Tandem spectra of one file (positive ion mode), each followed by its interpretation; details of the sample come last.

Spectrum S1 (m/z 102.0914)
{56.0497, 4} = C3H6N+ (loss of C2H6O);{56.0577, 1};{57.0337, 1} = C3H5O+ (loss of C2H7N);{57.0700, 5} = C4H9+ (loss of CH3NO);{58.0653, 9} = C3H8N+ (loss of C2H4O);{60.0446, 2} = C2H6NO+ (loss of C3H6);{72.0808, 2} = C4H10N+ (loss of CH2O);{74.0601, 15} = C3H8NO+ (loss of C2H4);{74.0965, 9} = C4H12N+ (loss of CO);{84.0445, 1};{84.0808, 1} = C5H10N+ (loss of H2O);{85.0285, 3};{85.0649, 1} = C5H9O+ (loss of NH3);{102.0914, 100} = precursor
Assignment: The ion is C5H12NO+. (p = 1.00). Retention time: 86 s.

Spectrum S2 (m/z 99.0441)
{53.0388, 5} = C4H5+ (loss of CH2O2);{55.0545, 2};{57.0337, 18} = C3H5O+ (loss of C2H2O);{58.0653, 18};{71.0492, 100} = C4H7O+ (loss of CO);{79.0543, 4};{81.0335, 7} = C5H5O+ (loss of H2O);{81.0699, 25};{82.0290, 2};{99.0441, 86} = precursor
Assignment: The ion is C5H7O2+. (p = 1.00). Retention time: 89 s.
Possible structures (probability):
Levulinic acid, CC(=O)CCC(=O)O as [M+H-H2O]+, p=30%
2-methylbut-2-enedial, CC(C=O)=CC=O as [M+H]+, p=5%
alpha-Angelica lactone, CC1=CCC(=O)O1 as [M+H]+, p=3%
not listed, p=62%

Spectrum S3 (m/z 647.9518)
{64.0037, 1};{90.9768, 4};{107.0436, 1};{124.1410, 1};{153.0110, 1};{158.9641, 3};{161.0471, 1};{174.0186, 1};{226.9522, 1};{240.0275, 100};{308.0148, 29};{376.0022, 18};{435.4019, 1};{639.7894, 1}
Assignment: No annotation. Retention time: 112 s.

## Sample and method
Acquired on: Q Exactive HF
Sample: extract: solid-phase extraction (HLB disk), acetonitrile/water 10:90; material: river surface water; method: LC-HRMS Q Exactive HF, positive mode; setting: river, Luxembourg monitoring
Study: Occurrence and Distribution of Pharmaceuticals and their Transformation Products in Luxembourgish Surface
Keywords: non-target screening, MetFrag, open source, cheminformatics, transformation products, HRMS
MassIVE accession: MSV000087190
